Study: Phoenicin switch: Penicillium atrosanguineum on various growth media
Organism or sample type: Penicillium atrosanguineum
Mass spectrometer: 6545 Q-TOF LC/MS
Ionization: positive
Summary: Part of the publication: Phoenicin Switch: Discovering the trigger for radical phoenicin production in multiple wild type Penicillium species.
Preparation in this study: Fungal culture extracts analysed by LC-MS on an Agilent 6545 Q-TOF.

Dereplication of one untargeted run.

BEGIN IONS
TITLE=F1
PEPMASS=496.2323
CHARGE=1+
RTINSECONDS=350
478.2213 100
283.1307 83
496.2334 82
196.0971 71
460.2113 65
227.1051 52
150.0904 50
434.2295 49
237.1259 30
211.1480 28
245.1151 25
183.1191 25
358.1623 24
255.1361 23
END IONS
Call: Ion formula C28H34NO7+; adduct and structure open. Estimated probability 0.92.
Assigned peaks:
  150.0904 = C9H12NO+
  196.0971 = C10H14NO3+
  211.1480 = C16H19+
  227.1051 = C15H15O2+
  237.1259 = C17H17O+
  460.2113 = C28H30NO5+ (loss of 2 H2O)
  478.2213 = C28H32NO6+ (loss of H2O)
  496.2334 = C28H34NO7+ (precursor)

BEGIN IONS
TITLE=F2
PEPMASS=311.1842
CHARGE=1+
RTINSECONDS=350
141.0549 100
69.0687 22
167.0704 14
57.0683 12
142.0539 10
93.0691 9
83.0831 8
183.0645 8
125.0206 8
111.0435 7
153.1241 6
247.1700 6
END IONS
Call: Likely formula C17H26O5 ([M+H]+, ion C17H27O5+). Estimated probability 0.92.
Structure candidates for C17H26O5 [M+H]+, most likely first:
  CCCCCCCC(O)CC(=O)Cc1cc(OC)cc(=O)o1 (in silico) (7%)
  CCCCCCCC(O)CC(=O)Cc1cc(O)c(C)c(=O)o1 (in silico) (5%)
  CC(=CC(C)CCO)CCC(O)Cc1cc(O)c(C)c(=O)o1 (4%)
  other (84%)
Assigned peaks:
  93.0691 = C7H9+
  111.0435 = C6H7O2+
  141.0549 = C7H9O3+ (loss of C10H18O2)
  167.0704 = C9H11O3+ (loss of C8H16O2)
  183.0645 = C9H11O4+ (loss of C8H16O)

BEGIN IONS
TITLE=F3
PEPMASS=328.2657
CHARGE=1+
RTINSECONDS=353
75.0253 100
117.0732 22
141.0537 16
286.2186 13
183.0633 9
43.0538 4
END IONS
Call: Not annotated.

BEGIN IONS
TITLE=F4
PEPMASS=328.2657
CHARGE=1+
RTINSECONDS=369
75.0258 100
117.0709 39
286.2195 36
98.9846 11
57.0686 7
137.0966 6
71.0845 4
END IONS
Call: Unassigned.

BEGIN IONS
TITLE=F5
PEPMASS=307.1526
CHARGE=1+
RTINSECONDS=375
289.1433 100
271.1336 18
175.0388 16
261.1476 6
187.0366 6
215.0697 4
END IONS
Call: Likely formula C17H22O5 ([M+H]+, ion C17H23O5+). Estimated probability 0.95.
Assigned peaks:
  175.0388 = C10H7O3+ (loss of C7H16O2)
  261.1476 = C16H21O3+ (loss of CH2O2)
  289.1433 = C17H21O4+ (loss of H2O)

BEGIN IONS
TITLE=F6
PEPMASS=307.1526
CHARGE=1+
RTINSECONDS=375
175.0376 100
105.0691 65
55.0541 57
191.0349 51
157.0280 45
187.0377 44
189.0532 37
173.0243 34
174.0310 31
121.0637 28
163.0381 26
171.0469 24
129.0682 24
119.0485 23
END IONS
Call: Ion formula C17H23O5+; adduct and structure open. Estimated probability 0.99.
Structure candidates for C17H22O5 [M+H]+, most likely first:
  diethyl 2-(3-oxo-1-phenylbutyl)propanedioate, CCOC(=O)C(C(=O)OCC)C(CC(C)=O)c1ccccc1 (14%)
  CCOC(C)(C)C(O)Cc1cc2ccc(=O)oc2cc1OC (6%)
  other (80%)
Assigned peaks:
  55.0541 = C4H7+
  105.0691 = C8H9+
  119.0485 = C8H7O+ (loss of C9H16O4)
  121.0637 = C8H9O+ (loss of C9H14O4)
  163.0381 = C9H7O3+ (loss of C8H16O2)
  174.0310 = C10H6O3+•
  175.0376 = C10H7O3+ (loss of C7H16O2)
  189.0532 = C11H9O3+ (loss of C6H14O2)

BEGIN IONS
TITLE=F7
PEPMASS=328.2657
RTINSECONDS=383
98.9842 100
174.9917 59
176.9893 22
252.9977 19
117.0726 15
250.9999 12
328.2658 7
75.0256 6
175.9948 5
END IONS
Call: Unknown.

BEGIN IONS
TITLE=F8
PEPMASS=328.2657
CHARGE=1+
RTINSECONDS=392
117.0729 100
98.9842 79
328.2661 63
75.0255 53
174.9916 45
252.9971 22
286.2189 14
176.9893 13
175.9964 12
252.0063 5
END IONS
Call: Unknown.

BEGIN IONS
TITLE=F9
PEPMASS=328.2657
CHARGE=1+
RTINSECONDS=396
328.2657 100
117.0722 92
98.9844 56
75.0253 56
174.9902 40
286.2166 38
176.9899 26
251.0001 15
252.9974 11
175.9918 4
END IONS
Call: No annotation.

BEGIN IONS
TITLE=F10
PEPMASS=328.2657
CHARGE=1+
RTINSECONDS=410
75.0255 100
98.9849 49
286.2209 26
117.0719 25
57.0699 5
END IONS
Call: Unassigned.

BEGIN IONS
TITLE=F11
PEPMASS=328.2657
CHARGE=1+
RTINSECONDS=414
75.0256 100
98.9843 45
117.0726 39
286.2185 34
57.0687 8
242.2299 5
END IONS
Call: Unknown.

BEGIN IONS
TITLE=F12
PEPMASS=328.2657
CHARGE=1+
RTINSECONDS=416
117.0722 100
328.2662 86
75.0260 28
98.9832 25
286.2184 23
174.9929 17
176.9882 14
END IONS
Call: Not annotated.

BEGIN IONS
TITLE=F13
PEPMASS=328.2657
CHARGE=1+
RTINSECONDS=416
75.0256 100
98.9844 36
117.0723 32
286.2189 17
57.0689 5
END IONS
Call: Unknown.

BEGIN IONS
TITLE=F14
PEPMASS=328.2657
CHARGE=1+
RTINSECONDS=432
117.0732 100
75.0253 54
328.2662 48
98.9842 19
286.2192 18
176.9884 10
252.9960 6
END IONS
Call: Not annotated.

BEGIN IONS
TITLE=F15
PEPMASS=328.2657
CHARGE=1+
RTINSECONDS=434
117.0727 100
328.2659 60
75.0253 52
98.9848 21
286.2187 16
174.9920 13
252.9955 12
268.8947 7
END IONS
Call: Not annotated.

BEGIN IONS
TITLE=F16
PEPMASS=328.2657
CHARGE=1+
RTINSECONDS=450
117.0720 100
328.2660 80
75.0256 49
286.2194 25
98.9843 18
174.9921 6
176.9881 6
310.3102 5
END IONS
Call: Unknown.

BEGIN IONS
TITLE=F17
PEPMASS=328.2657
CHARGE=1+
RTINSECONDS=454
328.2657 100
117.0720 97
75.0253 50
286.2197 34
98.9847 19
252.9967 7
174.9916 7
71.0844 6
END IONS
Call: No confident match or formula.

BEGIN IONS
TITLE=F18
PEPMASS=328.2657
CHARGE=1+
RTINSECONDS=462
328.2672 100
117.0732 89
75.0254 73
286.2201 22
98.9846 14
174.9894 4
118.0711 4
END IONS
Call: Unknown.

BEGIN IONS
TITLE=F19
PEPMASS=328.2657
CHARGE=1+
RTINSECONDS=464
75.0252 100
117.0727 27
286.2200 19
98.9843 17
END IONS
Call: No confident match or formula.

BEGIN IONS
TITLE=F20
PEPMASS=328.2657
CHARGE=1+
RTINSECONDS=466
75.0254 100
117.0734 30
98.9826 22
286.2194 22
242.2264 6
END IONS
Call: Unknown.
